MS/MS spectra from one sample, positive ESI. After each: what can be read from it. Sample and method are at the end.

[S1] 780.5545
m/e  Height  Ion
86.096  3  C5H12N+
146.981  4  C2H5NaO4P+
575.502  1
597.485  5
598.487  1
721.477  12  C39H71NaO8P+ loss of C3H9N
722.481  2
780.552  100  C42H80NNaO8P+ precursor
Result: Composition C42H80NNaO8P+; not identified further.

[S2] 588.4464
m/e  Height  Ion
57.069  1
71.086  1
101.060  3
111.043  8  C6H7O2+
129.054  17  C6H9O3+
130.058  1
201.111  23  C10H17O4+
202.113  2
313.236  100  C18H33O4+
314.239  9
571.416  1
Result: Ion C32H62NO8+, likely [M+NH4]+ of C32H58O8; structure open.

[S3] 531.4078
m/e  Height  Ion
57.070  27
69.070  6
71.086  28  C5H11+
73.028  17  C3H5O2+
83.085  6  C6H11+
85.101  15  C6H13+
97.101  11  C7H13+
105.000  100  C3H5O2S+
111.117  9  C8H15+
123.011  15  C3H7O3S+
273.188  5  C15H29O2S+
291.198  5  C15H31O3S+
345.209  18  C18H33O4S+ loss of C12H26O
531.405  6  C30H59O5S+ precursor
Result: C30H58O5S, [M+H]+: CCCCCCCCCCCCOC(=O)CCSCCC(=O)OCCCCCCC(O)CCCCC or an isomer (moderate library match). The spectrum does not place double bonds or branches.

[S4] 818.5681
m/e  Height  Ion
86.096  4  C5H12N+
146.980  2
184.074  1
613.523  1
635.502  8
636.508  1
747.485  1
759.491  14  C42H73NaO8P+ loss of C3H9N
760.493  2
771.494  1
806.565  9
807.566  3
808.571  1
818.566  100  C45H82NNaO8P+ precursor
Result: Formula C45H82NO8P ([M+Na]+), rings plus double bonds: 6. No structure assigned.

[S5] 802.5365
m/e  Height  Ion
86.096  2  C5H12N+
146.981  3  C2H5NaO4P+
597.484  1
619.469  7
620.472  1
743.461  15  C41H69NaO8P+ loss of C3H9N
744.463  2
802.535  100  C44H78NNaO8P+ precursor
Result: [M+Na]+ of PC 36:5, C44H78NO8P.

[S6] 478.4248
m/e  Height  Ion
46.066  11
57.069  12  C4H9+
60.081  26
71.086  20  C5H11+
90.978  22
163.109  12
165.091  64  C10H13O2+
191.106  11  C12H15O2+
303.233  12
337.272  12  C21H37O3+ loss of C9H19N
365.169  14
427.822  12
429.374  100  C29H49O2+ loss of CH7NO
430.370  14
Result: Composition C30H56NO3+; not identified further.

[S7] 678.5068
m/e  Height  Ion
184.072  100  C5H15NO4P+
185.072  1
277.217  3
313.267  3
314.090  1
327.253  2
406.957  2
473.329  1
475.173  1
533.370  1
632.268  2
678.506  36  C36H73NO8P+ precursor
Result: Lipid: PC 28:0 (C36H72NO8P, [M+H]+).

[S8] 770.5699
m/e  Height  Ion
86.096  2
104.107  2
184.072  100  C5H15NO4P+
185.076  3
645.473  1
753.570  1
770.568  72  C43H81NO8P+ precursor
Result: Composition C43H81NO8P+; not identified further.

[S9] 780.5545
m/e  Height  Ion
118.125  1
184.072  100  C5H15NO4P+
780.553  88  C44H79NO8P+ precursor
Result: Ion C44H79NO8P+, likely [M+H]+ of C44H78NO8P; structure open.

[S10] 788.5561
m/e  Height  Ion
86.096  4  C5H12N+
146.981  4  C2H5NaO4P+
184.072  1
185.074  1
186.076  1
279.265  1
605.490  2
729.481  21  C41H71NaO7P+ loss of C3H9N
730.485  3
788.556  100  C44H80NNaO7P+ precursor
Result: Ion C44H80NNaO7P+, likely [M+Na]+ of C44H80NO7P; structure open. Class: Glycerophospholipids.

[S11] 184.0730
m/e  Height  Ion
45.034  5  C2H5O+ loss of C3H10NO3P
60.082  20
70.063  1
71.072  4
79.055  8
84.937  3
86.096  100  C5H12N+ loss of H3PO4
98.984  19  H4O4P+ loss of C5H11N
117.071  5
125.000  67  C2H6O4P+ loss of C3H9N
125.044  1
155.858  1
166.065  1
184.072  16  C5H15NO4P+ precursor
Result: C5H15NO4P, seen as [M]+; assigned to Phosphocholine, C[N+](C)(C)CCOP(=O)([O-])O.
Candidates for C5H14NO4P [M]+, with the chance of each: 0.96 Phosphocholine, C[N+](C)(C)CCOP(=O)([O-])O | 0.04 none of these

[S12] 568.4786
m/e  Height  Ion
45.034  29  C2H5O+
57.070  21  C4H9+
59.049  12  C3H7O+
73.066  13
85.101  17  C6H13+
89.060  92
100.112  21
101.096  48  C6H13O+
117.090  25  C6H13O2+
133.083  18
145.120  13
189.149  17  C10H21O3+
281.050  12
568.476  100  C30H66NO8+ precursor
Result: Composition C30H66NO8+; not identified further.

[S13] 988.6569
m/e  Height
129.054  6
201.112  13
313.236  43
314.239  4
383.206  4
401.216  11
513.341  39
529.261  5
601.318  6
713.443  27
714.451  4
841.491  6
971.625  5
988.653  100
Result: Unassigned.

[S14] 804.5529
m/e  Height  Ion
86.097  3  C5H12N+
146.982  3  C2H5NaO4P+
599.502  1
621.484  7
622.488  1
745.478  15  C41H71NaO8P+ loss of C3H9N
746.480  2
804.552  100  C44H80NNaO8P+ precursor
Result: Composition C44H80NNaO8P+; not identified further. Class: Glycerophospholipids.

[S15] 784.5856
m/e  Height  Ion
86.097  4  C5H12N+
122.053  1
146.980  10  C2H5NaO4P+
184.072  15
448.873  1
579.531  2
601.414  1
601.515  6
602.522  1
725.509  12  C39H75NaO8P+ loss of C3H9N
726.509  1
784.581  100  C42H84NNaO8P+ precursor
Result: Ion formula probably C42H84NNaO8P+. Class: Glycerophospholipids.

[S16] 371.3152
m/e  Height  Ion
43.054  6
55.055  5  C4H7+
57.070  32  C4H9+ from *CCCC
59.050  3
71.086  20  C5H11+
73.047  7
83.049  6  C5H7O+
101.059  37  C5H9O2+
102.063  2
111.044  79  C6H7O2+
129.054  100  C6H9O3+
130.059  4
147.065  7  C6H11O4+
266.997  4
Result: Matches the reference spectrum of Di(2-ethylhexyl) adipate. Formula C22H42O4, ion [M+H]+, structure CCCCC(CC)COC(=O)CCCCC(=O)OCC(CC)CCCC. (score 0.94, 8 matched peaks).

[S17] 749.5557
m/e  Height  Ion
64.978  1
86.097  3  C5H12N+
90.976  2
249.110  1
359.249  1
360.265  1
402.219  1
566.489  8
651.473  1
690.313  2
690.480  26  C38H70NNaO6P+ loss of C3H9N
691.476  2  C37H69N2NaO6P+ loss of C4H10
731.513  1
749.554  100  C41H79N2NaO6P+ precursor
Result: [M+Na]+ of SM 36:3;O2, C41H79N2O6P.

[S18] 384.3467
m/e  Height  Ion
69.071  25
71.086  44  C5H11+
81.070  27  C6H9+
83.086  55  C6H11+
97.101  51  C7H13+
100.075  32  C5H10NO+
109.100  47
111.117  33  C8H15+
135.116  31  C10H15+
170.151  20
191.179  20  C14H23+ loss of C9H23NO3
303.304  33  C22H39+ loss of CH7NO3
321.314  22  C22H41O+ loss of CH5NO2
338.340  100  C22H44NO+ loss of CH2O2
Result: Ion C23H46NO3+, likely [M+H]+ of C23H45NO3; structure open.

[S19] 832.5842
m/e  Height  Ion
86.096  2  C5H12N+
146.981  4  C2H5NaO4P+
627.531  1
649.516  5
650.516  1
773.505  10
774.511  2
832.581  100  C46H84NNaO8P+ precursor
Result: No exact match. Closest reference: PC 36:4 ([M+Na]+ 804.5514), shifted by +28.0313 (+C2H4). So [M+Na]+ of C46H84NO8P. Reads as C2H4 more (chain two carbons longer, or two methyls). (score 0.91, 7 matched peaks).

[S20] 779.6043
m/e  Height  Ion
86.096  4  C5H12N+
146.981  1
184.073  1
596.535  6
720.528  21  C40H76NNaO6P+ loss of C3H9N
721.532  3
779.603  100  C43H85N2NaO6P+ precursor
Result: Ion C43H85N2NaO6P+, likely [M+Na]+ of C43H85N2O6P; structure open.

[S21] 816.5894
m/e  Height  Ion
57.070  1
86.096  3  C5H12N+
97.101  1
146.981  1  C2H5NaO4P+
611.541  1  C41H71O3+
633.521  3
757.513  17  C43H75NaO7P+ loss of C3H9N
758.515  2
816.587  100  C46H84NNaO7P+ precursor
Result: Ion C46H84NNaO7P+, likely [M+Na]+ of C46H84NO7P; structure open.

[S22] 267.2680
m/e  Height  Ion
41.040  6
43.018  4
43.055  55  C3H7+
55.055  21  C4H7+
57.070  100  C4H9+
67.054  10  C5H7+
69.070  7  C5H9+ loss of C13H26O
71.086  30  C5H11+ loss of C13H24O
81.070  26  C6H9+ loss of C12H26O
85.100  11  C6H13+ loss of C12H22O
95.085  48  C7H11+ loss of C11H24O
97.101  7  C7H13+ loss of C11H22O
109.100  12
123.116  4
Result: Composition C18H35O+; not identified further.

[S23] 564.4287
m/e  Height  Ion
71.086  9  C5H11+
85.101  7  C6H13+
88.112  7
99.116  4
102.984  7  C3H3O2S+
111.115  9
120.995  100  C3H5O3S+
167.177  10
193.016  38  C6H9O5S+
211.026  10
289.182  27  C15H29O3S+
290.184  5
361.201  5
379.213  7  C18H35O6S+ loss of C12H27N
Result: Ion C30H62NO6S+, likely [M+NH4]+ of C30H58O6S; structure open.
Candidates for C30H58O6S [M+NH4]+, with the chance of each: 0.50 Propanoic acid, 3,3'-sulfonylbis-, didodecyl ester, CCCCCCCCCCCCOC(=O)CCS(=O)(=O)CCC(=O)OCCCCCCCCCCCC | 0.04 CC(C)CCCCCCCCCOC(=O)CCS(=O)(=O)CCC(=O)OCCCCCCCCCC(C)C (in silico) | 0.46 none of these

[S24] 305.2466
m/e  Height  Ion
43.055  44  C3H7+
55.055  43  C4H7+
67.053  38  C5H7+
69.071  41
81.070  100  C6H9+
93.070  79  C7H9+
95.086  84  C7H11+
105.071  58
121.099  41
135.116  36  C10H15+ loss of C10H18O2
147.117  47  C11H15+ loss of C9H18O2
149.093  51
245.227  37  C18H29+ loss of C2H4O2
305.246  100  C20H33O2+ precursor
Result: Composition C20H33O2+; not identified further.

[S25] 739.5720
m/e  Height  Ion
76.074  1
86.096  5  C5H12N+
146.982  3  C2H5NaO4P+
184.072  2
516.517  1
556.504  14
557.508  1
593.396  1
599.505  2
680.498  33  C37H72NNaO6P+ loss of C3H9N
681.503  5
739.571  100  C40H81N2NaO6P+ precursor
Result: Ion C40H81N2NaO6P+, likely [M+Na]+ of C40H81N2O6P; structure open. Class: Sphingolipids.

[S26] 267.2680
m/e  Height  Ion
43.019  98  C2H3O+
43.055  39  C3H7+
55.054  33  C4H7+
57.070  67  C4H9+
69.069  77  C5H9+ loss of C13H26O
71.050  47  C4H7O+ loss of C14H28
79.054  43  C6H7+ loss of C12H28O
81.068  92
83.086  100  C6H11+ loss of C12H24O
95.085  54  C7H11+ loss of C11H24O
109.100  44
119.091  46
123.116  34  C9H15+ loss of C9H20O
201.863  34
Result: Ion C18H35O+, likely [M+H]+ of C18H34O; structure open.
Candidates for C18H34O [M+H]+, with the chance of each: 0.09 C=CCCCCCCCCCCCCCCC(C)=O (in silico) | 0.06 6,10,14-trimethylpentadec-13-en-2-one, CC(=O)CCCC(C)CCCC(C)CCC=C(C)C | 0.85 none of these

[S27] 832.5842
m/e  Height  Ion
86.097  3  C5H12N+
146.982  3  C2H5NaO4P+
627.534  1
649.515  6
650.515  1
773.506  12
774.510  2
808.575  1
809.590  1
832.582  100  C46H84NNaO8P+ precursor
Result: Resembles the [M+Na]+ spectrum of PC 36:4 (m/z 804.5514); the precursor differs by +C2H4. Ion C46H84NNaO8P+, neutral C46H84NO8P. Reads as C2H4 more (chain two carbons longer, or two methyls). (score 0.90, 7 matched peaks).

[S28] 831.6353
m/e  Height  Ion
84.082  1
86.096  6  C5H12N+
146.978  1
184.070  1
615.870  1
627.534  1
648.566  7
649.514  6
772.562  19  C44H80NNaO6P+ loss of C3H9N
773.184  1
773.513  16
808.588  2
809.591  1
831.633  100  C47H89N2NaO6P+ precursor
Result: [M+Na]+ of SM 42:4;O2, C47H89N2O6P.

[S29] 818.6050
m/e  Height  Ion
57.070  2  C4H9+
71.074  1
85.101  1  C6H13+
86.096  2  C5H12N+
146.981  3  C2H5NaO4P+
184.072  8  C9H12O4+•
531.309  1
613.551  1
635.539  3
636.546  1
758.515  1
759.526  16  C43H77NaO7P+ loss of C3H9N
760.534  2  C43H78NaO7P+•
818.602  100  C46H86NNaO7P+ precursor
Result: Ion C46H86NNaO7P+, likely [M+Na]+ of C46H86NO7P; structure open.

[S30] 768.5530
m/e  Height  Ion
46.065  1  C2H8N+
86.097  3  C5H12N+
97.101  1  C7H13+
146.981  5  C2H5NaO4P+
184.074  1
563.505  1
585.483  8
626.519  1  C35H74NNaO4P+ loss of C6H6O4
627.524  2
709.476  14  C38H71NaO8P+ loss of C3H9N
710.479  2
768.550  100  C41H80NNaO8P+ precursor
Result: [M+Na]+ of PC 33:1, C41H80NO8P.

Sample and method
Organism or sample type: Homo sapiens
MS platform: 6545 Q-TOF LC/MS
Study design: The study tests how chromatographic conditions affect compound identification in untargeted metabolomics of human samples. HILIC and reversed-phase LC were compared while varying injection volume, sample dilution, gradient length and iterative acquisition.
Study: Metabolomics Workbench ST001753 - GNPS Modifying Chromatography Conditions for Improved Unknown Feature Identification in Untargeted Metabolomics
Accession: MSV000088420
